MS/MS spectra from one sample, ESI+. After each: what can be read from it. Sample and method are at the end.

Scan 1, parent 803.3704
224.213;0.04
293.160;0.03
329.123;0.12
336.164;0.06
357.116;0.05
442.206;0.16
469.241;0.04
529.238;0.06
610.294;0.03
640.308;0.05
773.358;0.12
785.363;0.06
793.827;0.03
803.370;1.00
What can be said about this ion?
Not annotated. Observed at 5.2 min.

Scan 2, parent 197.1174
57.071;0.04
91.055;0.04 (C7H7+)
93.070;0.06 (C7H9+)
105.070;0.07 (C8H9+ (loss of C3H8O3))
107.086;1.00 (C8H11+ (loss of C3H6O3))
109.102;0.04 (C8H13+ (loss of C3H4O3))
119.086;0.04 (C9H11+ (loss of C2H6O3))
133.101;0.42 (C10H13+ (loss of CH2O2 + H2O))
135.117;0.18 (C10H15+ (loss of CH2O3))
137.096;0.04 (C9H13O+ (loss of C2H4O2))
151.112;0.06 (C10H15O+ (loss of CH2O2))
161.096;0.19 (C11H13O+ (loss of 2 H2O))
179.107;0.32 (C11H15O2+ (loss of H2O))
197.117;0.53 (precursor)
Which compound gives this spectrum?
Level 2: Loliolide | C11H16O3 | [M+H]+ | CC1(C)CC(O)CC2(C)OC(=O)C=C12. Observed at 5.0 min.

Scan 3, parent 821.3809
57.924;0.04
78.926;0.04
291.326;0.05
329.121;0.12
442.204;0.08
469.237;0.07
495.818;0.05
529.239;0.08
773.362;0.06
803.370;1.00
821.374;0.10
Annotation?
No confident match or formula. Observed at 5.2 min.

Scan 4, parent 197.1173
91.054;0.04 (C7H7+)
93.070;0.14 (C7H9+)
105.070;0.09 (C8H9+ (loss of C3H8O3))
107.086;0.56 (C8H11+ (loss of C3H6O3))
109.102;0.05 (C8H13+ (loss of C3H4O3))
119.086;0.06 (C9H11+ (loss of C2H6O3))
121.065;0.04 (C8H9O+ (loss of C3H8O2))
133.101;0.56 (C10H13+ (loss of CH2O2 + H2O))
135.117;0.53 (C10H15+ (loss of CH2O3))
137.096;0.05 (C9H13O+ (loss of C2H4O2))
151.111;0.09 (C10H15O+ (loss of CH2O2))
161.096;0.32 (C11H13O+ (loss of 2 H2O))
179.107;1.00 (C11H15O2+ (loss of H2O))
197.117;0.60 (precursor)
Best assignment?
Putatively Loliolide (C11H16O3, [M+H]+): C1=C2C(C)(C)CC(O)CC2(C)OC1=O A positional isomer or stereoisomer could give the same spectrum. Observed at 5.2 min.

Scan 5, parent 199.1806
55.055;0.04
69.070;0.02
72.045;0.08 (C3H6NO+)
74.097;1.00 (C4H12N+)
83.086;0.08 (C6H11+)
100.076;0.31 (C5H10NO+ (loss of C6H13N))
117.102;0.02
194.944;0.12
199.181;0.24 (precursor)
What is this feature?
C11H23N2O+; most likely C11H22N2O as [M+H]+. No structure assigned. Estimated probability 0.95. Observed at 5.1 min.
Ranked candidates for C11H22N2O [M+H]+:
- 3-cyclohexyl-1,1-diethylurea, CCN(CC)C(=O)NC1CCCCC1 (0.20)
- other (0.80)

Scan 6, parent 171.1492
55.055;0.10 (C4H7+)
72.045;0.85 (C3H6NO+ (loss of C6H13N))
83.086;0.24 (C6H11+ (loss of C3H8N2O))
89.071;1.00 (C3H9N2O+ (loss of C6H10))
171.149;0.84 (precursor)
What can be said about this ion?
C9H19N2O+; most likely C9H18N2O as [M+H]+. No structure assigned. Estimated probability 0.90. Observed at 5.2 min.
Ranked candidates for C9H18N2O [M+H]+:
- 3-Cyclohexyl-1,1-dimethylurea, CN(C)C(=O)NC1CCCCC1 (0.28)
- other (0.72)

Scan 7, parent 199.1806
55.055;0.03
69.070;0.03
72.045;0.05 (C3H6NO+)
74.097;1.00 (C4H12N+)
83.086;0.07 (C6H11+)
100.076;0.29 (C5H10NO+ (loss of C6H13N))
194.943;0.08
199.180;0.22 (precursor)
Identity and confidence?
C11H23N2O+; most likely C11H22N2O as [M+H]+. No structure assigned. Estimated probability 0.96. Observed at 5.2 min.
Ranked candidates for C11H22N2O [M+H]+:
- 3-cyclohexyl-1,1-diethylurea, CCN(CC)C(=O)NC1CCCCC1 (0.20)
- other (0.80)

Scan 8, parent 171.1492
55.055;0.09 (C4H7+)
72.045;0.84 (C3H6NO+ (loss of C6H13N))
83.086;0.26 (C6H11+ (loss of C3H8N2O))
89.071;1.00 (C3H9N2O+ (loss of C6H10))
148.977;0.02
171.149;0.85 (precursor)
What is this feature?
C9H19N2O+; most likely C9H18N2O as [M+H]+. No structure assigned. Estimated probability 0.91. Observed at 5.1 min.
Ranked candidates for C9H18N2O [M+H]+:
- 3-Cyclohexyl-1,1-dimethylurea, CN(C)C(=O)NC1CCCCC1 (0.28)
- other (0.72)

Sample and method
Source: Desmonostoc sp. PCC 7906
Instrument: Q Exactive HF
Method: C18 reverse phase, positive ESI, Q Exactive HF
Extract: solid-phase extraction of supernatant
Material: culture supernatant (SPE)
Project: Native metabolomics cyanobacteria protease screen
